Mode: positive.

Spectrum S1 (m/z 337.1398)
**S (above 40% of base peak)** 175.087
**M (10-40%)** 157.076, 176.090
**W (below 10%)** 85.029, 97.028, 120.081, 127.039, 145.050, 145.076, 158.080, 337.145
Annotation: C16H21N2O6+; most likely C16H20N2O6 as [M+H]+. No structure assigned. Estimated probability 0.97. RT = 1.6 min.
Peak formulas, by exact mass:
  175.087: C10H11N2O+
  157.076: C10H9N2+
  85.029: C4H5O2+

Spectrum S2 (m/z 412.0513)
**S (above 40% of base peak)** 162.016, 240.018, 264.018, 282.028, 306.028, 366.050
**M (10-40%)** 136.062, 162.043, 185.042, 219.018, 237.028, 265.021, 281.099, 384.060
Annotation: Unknown. RT = 1.7 min

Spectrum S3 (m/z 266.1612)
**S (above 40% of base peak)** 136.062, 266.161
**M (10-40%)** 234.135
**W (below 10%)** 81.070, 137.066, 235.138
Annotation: C12H20N5O2+; most likely C12H19N5O2 as [M+H]+. No structure assigned. Likely class: Imidazopyrimidines. Estimated probability 0.98. RT = 1.8 min.
Peak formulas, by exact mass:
  266.161: C12H20N5O2+ precursor
  234.135: C11H16N5O+ (loss of CH4O)
  136.062: C5H6N5+

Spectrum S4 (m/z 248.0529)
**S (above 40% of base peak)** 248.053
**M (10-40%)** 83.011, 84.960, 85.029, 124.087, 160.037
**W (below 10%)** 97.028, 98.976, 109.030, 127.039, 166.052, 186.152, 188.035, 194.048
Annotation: C10H11NNaO5+; most likely C10H11NO5 as [M+Na]+. No structure assigned. Another ion of the same compound would help confirm this. Estimated probability 0.91. RT = 2.1 min.
Peak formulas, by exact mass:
  248.053: C10H11NNaO5+ precursor
  188.035: C10H6NO3+ (loss of H5NaO2)
  160.037: C7H7NNaO2+ (loss of C3H4O3)
  127.039: C6H7O3+
  97.028: C5H5O2+
  85.029: C4H5O2+
  83.011: C2H4NaO2+

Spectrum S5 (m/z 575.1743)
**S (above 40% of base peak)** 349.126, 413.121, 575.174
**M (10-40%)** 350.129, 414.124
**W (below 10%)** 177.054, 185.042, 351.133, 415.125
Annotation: C26H32NaO13+; most likely C26H32O13 as [M+Na]+. No structure assigned. Estimated probability 0.95. RT = 2.1 min.
Peak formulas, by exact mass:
  575.174: C26H32NaO13+ precursor
  413.121: C20H22NaO8+
  349.126: C16H22NaO7+
  185.042: C6H10NaO5+

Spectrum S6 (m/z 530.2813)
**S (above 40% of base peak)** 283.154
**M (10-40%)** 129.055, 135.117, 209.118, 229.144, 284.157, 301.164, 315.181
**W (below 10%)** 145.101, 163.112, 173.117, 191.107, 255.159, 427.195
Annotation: C22H44NO13+; most likely C22H40O13 as [M+NH4]+. No structure assigned. Estimated probability 0.96. RT = 2.2 min.
Structure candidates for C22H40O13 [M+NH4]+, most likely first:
  COC(=O)CCCCCCCCC1(OC2OC(CO)C(O)C(O)C2O)OC(CO)C(O)C(O)C1O 21%
  COC(=O)CCCCCCCCC1(O)OC(CO)C(OC2OC(CO)C(O)C(O)C2O)C(O)C1O 4%
  not listed 75%
Peak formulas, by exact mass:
  427.195: C21H31O9+
  283.154: C15H23O5+
  255.159: C14H23O4+
  229.144: C12H21O4+
  209.118: C12H17O3+
  191.107: C12H15O2+
  173.117: C9H17O3+
  163.112: C11H15O+
  145.101: C11H13+
  135.117: C10H15+
  129.055: C6H9O3+

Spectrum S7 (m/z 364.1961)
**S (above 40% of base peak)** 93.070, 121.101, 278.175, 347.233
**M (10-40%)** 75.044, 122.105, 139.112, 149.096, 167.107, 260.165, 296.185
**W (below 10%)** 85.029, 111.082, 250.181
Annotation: Composition C16H30NO8+; not identified further. Estimated probability 1.00. RT = 2.2 min.
Peak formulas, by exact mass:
  250.181: C15H24NO2+
  167.107: C10H15O2+
  149.096: C10H13O+
  139.112: C9H15O+
  93.070: C7H9+
  85.029: C4H5O2+
  75.044: C3H7O2+

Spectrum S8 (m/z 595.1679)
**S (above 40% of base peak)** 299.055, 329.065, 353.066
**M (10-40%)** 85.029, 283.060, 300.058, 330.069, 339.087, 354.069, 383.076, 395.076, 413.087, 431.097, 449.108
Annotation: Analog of isovitexin 2''-O-rhamnoside (CC1OC(OC2C(c3c(O)cc4oc(-c5ccc(O)cc5)cc(=O)c4c3O)OC(CO)C(O)C2O)C(O)C(O)C1O); mass difference +15.9949, +O. So [M+H]+ of C27H30O15. Most simply an extra oxygen (hydroxylated or oxidized form), position undetermined. RT = 2.2 min.
Peak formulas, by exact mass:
  449.108: C21H21O11+
  431.097: C21H19O10+
  413.087: C21H17O9+
  383.076: C20H15O8+
  353.066: C19H13O7+
  339.087: C19H15O6+
  329.065: C17H13O7+
  299.055: C16H11O6+
  283.060: C16H11O5+
  85.029: C4H5O2+

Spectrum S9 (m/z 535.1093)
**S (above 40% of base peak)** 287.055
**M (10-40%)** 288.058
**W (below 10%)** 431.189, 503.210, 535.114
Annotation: Composition C24H23O14+; not identified further. Likely class: Flavonoids. Estimated probability 1.00. RT = 2.3 min.
Peak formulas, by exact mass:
  535.114: C24H23O14+ precursor
  287.055: C15H11O6+

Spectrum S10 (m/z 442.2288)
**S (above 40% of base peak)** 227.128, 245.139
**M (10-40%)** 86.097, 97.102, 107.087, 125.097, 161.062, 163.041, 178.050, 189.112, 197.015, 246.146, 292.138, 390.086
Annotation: Composition C18H36NO11+; not identified further. Estimated probability 0.98. RT = 2.3 min.
Peak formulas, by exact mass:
  292.138: C12H22NO7+
  245.139: C12H21O5+
  227.128: C12H19O4+
  189.112: C9H17O4+
  178.050: C9H8NO3+
  125.097: C8H13O+
  107.087: C8H11+
  97.102: C7H13+

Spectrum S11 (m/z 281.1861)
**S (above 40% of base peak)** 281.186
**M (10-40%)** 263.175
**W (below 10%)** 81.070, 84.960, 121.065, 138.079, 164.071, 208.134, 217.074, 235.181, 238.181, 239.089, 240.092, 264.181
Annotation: C15H25N2O3+; most likely C15H24N2O3 as [M+H]+. No structure assigned. Estimated probability 0.84. RT = 2.3 min.
Peak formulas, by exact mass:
  281.186: C15H25N2O3+ precursor
  263.175: C15H23N2O2+ (loss of H2O)
  235.181: C14H23N2O+ (loss of CH2O2)
  208.134: C12H18NO2+ (loss of C3H7NO)
  164.071: C9H10NO2+
  121.065: C8H9O+
  81.070: C6H9+

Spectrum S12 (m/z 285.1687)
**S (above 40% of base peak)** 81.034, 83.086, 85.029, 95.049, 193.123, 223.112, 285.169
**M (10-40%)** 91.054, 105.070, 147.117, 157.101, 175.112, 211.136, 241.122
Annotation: Composition C15H25O5+; not identified further. Estimated probability 1.00. RT = 2.4 min.
Structure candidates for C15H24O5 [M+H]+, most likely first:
  O=C(CCCCCCCc1ccco1)OCC(O)CO (in silico) 11%
  CCC=CCC1C(=O)CCC1CC(=O)OCC(O)CO 10%
  not listed 79%
Peak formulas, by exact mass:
  285.169: C15H25O5+ precursor
  193.123: C12H17O2+ (loss of C3H8O3)
  175.112: C12H15O+
  157.101: C12H13+
  147.117: C11H15+
  105.070: C8H9+
  95.049: C6H7O+
  91.054: C7H7+
  85.029: C4H5O2+
  83.086: C6H11+
  81.034: C5H5O+

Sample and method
Sample origin: Zea mays
Acquired on: Q-Exactive
Preparation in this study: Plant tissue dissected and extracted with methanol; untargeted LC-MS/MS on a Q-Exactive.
Material: corn plant tissue
Extract: methanol
Treatment: untreated control
Dataset: Corn-Bacillus Interaction V
Tags: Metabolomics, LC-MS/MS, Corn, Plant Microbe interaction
